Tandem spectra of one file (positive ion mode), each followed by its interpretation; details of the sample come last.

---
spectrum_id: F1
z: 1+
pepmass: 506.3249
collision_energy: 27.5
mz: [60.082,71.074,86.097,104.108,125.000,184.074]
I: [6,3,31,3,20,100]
label: ["C3H10N+",null,"C5H12N+",null,"C2H6O4P+","C5H15NO4P+"]
Result: lysophosphatidylcholine; LPC 17:2; C25H48NO7P; [M+H]+. Double-bond position and branching are not determined.

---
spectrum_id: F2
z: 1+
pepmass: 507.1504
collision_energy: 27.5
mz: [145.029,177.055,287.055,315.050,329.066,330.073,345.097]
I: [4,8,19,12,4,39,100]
label: ["C9H5O2+","C10H9O3+","C15H11O6+","C16H11O7+ (loss of C8H16O5)","C17H13O7+ (loss of C7H14O5)","C17H14O7+•","C18H17O7+ (loss of C6H10O5)"]
Result: Ion C24H27O12+, likely [M+H]+ of C24H26O12; structure open.

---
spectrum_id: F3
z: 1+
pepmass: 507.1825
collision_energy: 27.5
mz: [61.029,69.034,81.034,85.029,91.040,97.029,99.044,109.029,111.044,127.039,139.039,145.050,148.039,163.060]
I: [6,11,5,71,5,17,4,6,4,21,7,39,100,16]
label: ["C2H5O2+","C4H5O+","C5H5O+","C4H5O2+","C3H7O3+","C5H5O2+",null,"C6H5O2+","C6H7O2+","C6H7O3+","C7H7O3+","C6H9O4+","C8H6NO2+","C6H11O5+"]
Result: Ion C20H31N2O13+, likely [M+NH4]+ of C20H27NO13; structure open.

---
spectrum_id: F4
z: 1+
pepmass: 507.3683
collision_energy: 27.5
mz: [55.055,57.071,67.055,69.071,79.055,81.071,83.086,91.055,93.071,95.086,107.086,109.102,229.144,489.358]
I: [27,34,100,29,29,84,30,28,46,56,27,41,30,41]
label: ["C4H7+","C4H9+","C5H7+","C5H9+","C6H7+","C6H9+","C6H11+","C7H7+","C7H9+","C7H11+","C8H11+","C8H13+","C12H21O4+","C30H49O5+ (loss of H2O)"]
Result: Ion formula C30H51O6+; adduct and structure open.

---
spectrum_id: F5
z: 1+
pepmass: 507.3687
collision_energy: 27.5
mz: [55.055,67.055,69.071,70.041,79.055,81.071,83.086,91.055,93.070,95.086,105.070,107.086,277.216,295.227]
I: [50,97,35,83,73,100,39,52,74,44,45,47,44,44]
label: ["C4H7+","C5H7+","C5H9+",null,"C6H7+","C6H9+","C6H11+","C7H7+","C7H9+","C7H11+","C8H9+","C8H11+","C18H29O2+","C18H31O3+"]
Result: Ion formula C30H51O6+; adduct and structure open.

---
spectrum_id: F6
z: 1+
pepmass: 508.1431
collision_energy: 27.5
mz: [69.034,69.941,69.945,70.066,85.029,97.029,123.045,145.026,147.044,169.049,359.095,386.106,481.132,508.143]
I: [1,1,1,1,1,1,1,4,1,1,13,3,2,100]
label: ["C4H5O+",null,null,"C4H8N+","C4H5O2+","C5H5O2+","C7H7O2+","C7H6NaO2+","C9H7O2+",null,"C13H20NaO10+ (loss of C8H7NO2)","C14H21NNaO10+ (loss of C7H6O2)","C20H26NaO12+ (loss of HCN)","precursor"]
Result: Ion C21H27NNaO12+, likely [M+Na]+ of C21H27NO12; structure open.

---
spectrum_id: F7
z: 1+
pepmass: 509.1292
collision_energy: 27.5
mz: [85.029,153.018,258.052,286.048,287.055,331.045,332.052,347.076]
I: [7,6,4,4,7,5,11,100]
label: ["C4H5O2+","C7H5O4+",null,null,"C15H11O6+","C16H11O8+ (loss of C7H14O5)","C16H12O8+•","C17H15O8+ (loss of C6H10O5)"]
Result: Ion C23H25O13+, likely [M+H]+ of C23H24O13; structure open.

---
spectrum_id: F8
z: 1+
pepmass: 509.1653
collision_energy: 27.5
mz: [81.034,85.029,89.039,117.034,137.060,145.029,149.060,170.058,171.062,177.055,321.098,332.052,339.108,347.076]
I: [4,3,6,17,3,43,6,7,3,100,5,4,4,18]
label: ["C5H5O+",null,"C7H5+","C8H5O+",null,"C9H5O2+","C9H9O2+",null,null,"C10H9O3+","C16H17O7+ (loss of C8H12O5)",null,"C16H19O8+ (loss of C8H10O4)","C17H15O8+ (loss of C7H14O4)"]
Result: Ion formula C24H29O12+; adduct and structure open.

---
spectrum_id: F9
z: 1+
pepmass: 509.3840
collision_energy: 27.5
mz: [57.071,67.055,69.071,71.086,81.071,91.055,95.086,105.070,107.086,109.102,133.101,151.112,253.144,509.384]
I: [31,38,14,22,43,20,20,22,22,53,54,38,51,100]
label: ["C4H9+","C5H7+","C5H9+","C5H11+","C6H9+","C7H7+","C7H11+","C8H9+","C8H11+","C8H13+","C10H13+","C10H15O+","C14H21O4+","precursor"]
Result: Ion formula C30H53O6+; adduct and structure open.

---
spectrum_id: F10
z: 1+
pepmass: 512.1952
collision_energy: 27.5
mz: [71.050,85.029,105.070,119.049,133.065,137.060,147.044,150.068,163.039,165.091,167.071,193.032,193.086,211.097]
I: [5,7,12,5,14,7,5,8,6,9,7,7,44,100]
label: ["C4H7O+","C4H5O2+","C8H9+","C8H7O+","C9H9O+","C8H9O2+","C9H7O2+",null,"C9H7O3+","C10H13O2+","C9H11O3+","C10H9O2S+","C11H13O3+","C11H15O4+"]
Result: Ion formula C24H34NO9S+; adduct and structure open.

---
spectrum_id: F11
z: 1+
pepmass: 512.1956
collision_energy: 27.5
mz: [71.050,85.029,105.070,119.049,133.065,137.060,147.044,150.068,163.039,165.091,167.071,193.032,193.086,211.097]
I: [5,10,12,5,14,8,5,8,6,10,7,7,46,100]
label: ["C4H7O+","C4H5O2+","C8H9+","C8H7O+","C9H9O+","C8H9O2+","C9H7O2+",null,"C9H7O3+","C10H13O2+","C9H11O3+","C10H9O2S+","C11H13O3+","C11H15O4+"]
Result: Ion formula C24H34NO9S+; adduct and structure open.

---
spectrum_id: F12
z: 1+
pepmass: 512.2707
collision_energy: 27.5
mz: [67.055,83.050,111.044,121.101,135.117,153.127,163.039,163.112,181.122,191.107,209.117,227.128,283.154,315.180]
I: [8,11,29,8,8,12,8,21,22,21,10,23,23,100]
label: ["C5H7+","C5H7O+","C6H7O2+","C9H13+","C10H15+","C10H17O+","C9H7O3+","C11H15O+","C11H17O2+","C12H15O2+","C12H17O3+","C12H19O4+",null,"C16H27O6+ (loss of C6H15NO6)"]
Result: Ion C22H42NO12+, likely [M+NH4]+ of C22H38O12; structure open.

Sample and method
Organism listed for the study: Macadamia ternifolia
MS platform: Q Exactive
Study: Reference metabolome of Macadamia ternifolia, several tissues, redundant spectra removed
